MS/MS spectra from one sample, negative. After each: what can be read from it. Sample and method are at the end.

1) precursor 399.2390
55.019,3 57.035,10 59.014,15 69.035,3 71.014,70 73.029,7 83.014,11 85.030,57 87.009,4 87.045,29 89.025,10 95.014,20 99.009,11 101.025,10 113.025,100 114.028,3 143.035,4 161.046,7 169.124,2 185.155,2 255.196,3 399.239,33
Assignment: Likely formula C21H36O7 ([M-H]-, ion C21H35O7-). Energy setting: 27.5.

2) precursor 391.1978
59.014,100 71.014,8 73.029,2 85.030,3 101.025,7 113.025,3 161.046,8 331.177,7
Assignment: Fragments: 331.177 C16H27O7-, 161.046 C6H9O5-, 101.025 C4H5O3-, 71.014 C3H3O2-, 59.014 C2H3O2-. Ion formula C18H31O9-; adduct and structure open. Energy setting: 27.5.

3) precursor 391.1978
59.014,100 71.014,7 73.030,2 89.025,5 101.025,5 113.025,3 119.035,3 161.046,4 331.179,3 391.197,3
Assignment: Main product ions: 71.014 C3H3O2-, 59.014 C2H3O2-. Ion formula C18H31O9-; adduct and structure open. Class: Fatty Acyls. Energy setting: 27.5.

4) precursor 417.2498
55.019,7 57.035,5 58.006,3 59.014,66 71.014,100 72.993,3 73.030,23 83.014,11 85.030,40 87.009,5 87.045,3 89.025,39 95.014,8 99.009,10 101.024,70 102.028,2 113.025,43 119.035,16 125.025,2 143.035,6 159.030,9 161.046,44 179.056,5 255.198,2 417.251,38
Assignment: Ion formula C21H37O8-; adduct and structure open. Energy setting: 27.5.

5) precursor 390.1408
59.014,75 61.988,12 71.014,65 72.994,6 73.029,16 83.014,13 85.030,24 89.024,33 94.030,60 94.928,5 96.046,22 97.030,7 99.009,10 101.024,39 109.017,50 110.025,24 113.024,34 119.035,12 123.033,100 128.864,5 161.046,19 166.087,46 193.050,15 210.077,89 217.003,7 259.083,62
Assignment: Peaks explained: 259.083 C11H15O7-, 210.077 C10H12NO4-, 166.087 C9H12NO2-, 94.030 C5H4NO-, 71.014 C3H3O2-, 59.014 C2H3O2-. Ion formula probably C16H24NO10-. Energy setting: 27.5.

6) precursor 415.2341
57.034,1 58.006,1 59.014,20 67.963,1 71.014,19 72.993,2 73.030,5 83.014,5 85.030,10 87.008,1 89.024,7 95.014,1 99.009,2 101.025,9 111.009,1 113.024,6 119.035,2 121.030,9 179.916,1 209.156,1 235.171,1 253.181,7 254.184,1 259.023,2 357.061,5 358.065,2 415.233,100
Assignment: Fragment formulas: 121.030 C7H5O2-, 101.025 C4H5O3-, 89.024 C3H5O3-, 85.030 C4H5O2-, 71.014 C3H3O2-, 59.014 C2H3O2-. Likely formula C21H36O8 ([M-H]-, ion C21H35O8-). Energy setting: 27.5.

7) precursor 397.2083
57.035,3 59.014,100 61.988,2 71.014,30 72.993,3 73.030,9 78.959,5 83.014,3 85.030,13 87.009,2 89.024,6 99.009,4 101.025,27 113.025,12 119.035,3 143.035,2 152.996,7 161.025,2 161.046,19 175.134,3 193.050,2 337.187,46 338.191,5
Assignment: Assigned ions: 337.187 C15H29O8-, 71.014 C3H3O2-, 59.014 C2H3O2-. Ion formula C17H33O10-; adduct and structure open. Energy setting: 27.5.

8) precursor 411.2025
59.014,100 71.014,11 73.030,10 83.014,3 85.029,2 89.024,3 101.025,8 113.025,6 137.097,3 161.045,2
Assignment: Likely formula C21H32O8 ([M-H]-, ion C21H31O8-). Energy setting: 27.5.
Candidates for C21H32O8 [M-H]-, with the chance of each: CC(=O)OCC1OC(OC(C)C=CC2C(C)=CC(=O)CC2(C)C)C(O)C(O)C1O, p=29%; CC(=O)OC1C(OC(C)C=CC2C(C)=CC(=O)CC2(C)C)OC(CO)C(O)C1O (in silico), p=3%; something else, p=68%

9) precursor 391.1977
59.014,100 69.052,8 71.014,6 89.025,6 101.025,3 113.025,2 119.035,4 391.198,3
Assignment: Ion formula C18H31O9-; adduct and structure open. Energy setting: 27.5.

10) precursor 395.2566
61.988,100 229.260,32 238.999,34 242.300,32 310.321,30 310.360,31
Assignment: No annotation. Energy setting: 27.5.

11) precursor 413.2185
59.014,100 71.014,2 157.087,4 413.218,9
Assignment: Peaks explained: 157.087 C8H13O3-, 59.014 C2H3O2-. Likely formula C21H34O8 ([M-H]-, ion C21H33O8-). Energy setting: 27.5.
Candidates for C21H34O8 [M-H]-, with the chance of each: CC(=O)OC1C(OC(C)CCC2C(C)=CC(=O)CC2(C)C)OC(CO)C(O)C1O (in silico), p=10%; something else, p=90%

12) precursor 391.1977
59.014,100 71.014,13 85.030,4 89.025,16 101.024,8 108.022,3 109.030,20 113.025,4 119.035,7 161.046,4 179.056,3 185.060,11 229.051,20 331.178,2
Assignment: Ion formula C18H31O9-; adduct and structure open. Energy setting: 27.5.

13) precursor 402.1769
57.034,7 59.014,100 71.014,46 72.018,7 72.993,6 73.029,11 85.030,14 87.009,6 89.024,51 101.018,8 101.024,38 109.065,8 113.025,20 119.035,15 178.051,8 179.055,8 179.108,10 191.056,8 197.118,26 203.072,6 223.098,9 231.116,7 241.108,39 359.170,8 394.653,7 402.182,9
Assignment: Main product ions: 89.024 C3H5O3-, 71.014 C3H3O2-, 59.014 C2H3O2-. Ion formula probably C18H28NO9-. Energy setting: 27.5.

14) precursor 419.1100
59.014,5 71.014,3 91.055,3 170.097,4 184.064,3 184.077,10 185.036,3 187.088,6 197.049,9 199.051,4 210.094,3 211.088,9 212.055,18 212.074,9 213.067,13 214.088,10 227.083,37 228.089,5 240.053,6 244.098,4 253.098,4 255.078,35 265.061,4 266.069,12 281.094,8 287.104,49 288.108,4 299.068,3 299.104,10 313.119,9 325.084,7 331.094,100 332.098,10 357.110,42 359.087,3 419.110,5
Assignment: Unassigned. Energy setting: 27.5.

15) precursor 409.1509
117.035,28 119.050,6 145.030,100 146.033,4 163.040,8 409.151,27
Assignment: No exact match. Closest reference: 2-Propenoic acid, 3-(4-hydroxyphenyl)-, 3-(beta-D-glucopyranosyloxy)-1-methylbutyl ester, (2E)-, CC(CC(C)OC1OC(CO)C(O)C(O)C1O)OC(=O)C=Cc1ccc(O)cc1 ([M-H]- 411.1661), shifted by -2.0157 (-H2). That gives C20H26O9 ([M-H]-). The scaffold is a hypothesis. Energy setting: 27.5.

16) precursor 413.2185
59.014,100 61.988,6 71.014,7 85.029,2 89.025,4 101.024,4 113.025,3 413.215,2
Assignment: Fragments: 71.014 C3H3O2-, 59.014 C2H3O2-. Ion formula C21H33O8-; adduct and structure open. Energy setting: 27.5.

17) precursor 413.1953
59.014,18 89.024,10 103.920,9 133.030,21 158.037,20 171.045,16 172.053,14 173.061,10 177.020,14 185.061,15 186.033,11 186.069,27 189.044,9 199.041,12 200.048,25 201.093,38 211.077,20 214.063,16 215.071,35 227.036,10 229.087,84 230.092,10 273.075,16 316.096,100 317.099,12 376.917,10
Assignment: No annotation. Energy setting: 27.5.

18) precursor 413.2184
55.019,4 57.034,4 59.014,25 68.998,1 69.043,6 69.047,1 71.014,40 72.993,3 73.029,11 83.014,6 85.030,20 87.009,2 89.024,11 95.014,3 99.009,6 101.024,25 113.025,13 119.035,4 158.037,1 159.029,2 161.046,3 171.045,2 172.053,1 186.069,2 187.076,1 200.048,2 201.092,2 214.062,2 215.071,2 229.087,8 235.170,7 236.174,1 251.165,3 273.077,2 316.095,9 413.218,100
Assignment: Likely formula C21H34O8 ([M-H]-, ion C21H33O8-). Energy setting: 27.5.

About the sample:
Organism listed for the study: Lygodium japonicum
Mass spectrometer: Q Exactive
Data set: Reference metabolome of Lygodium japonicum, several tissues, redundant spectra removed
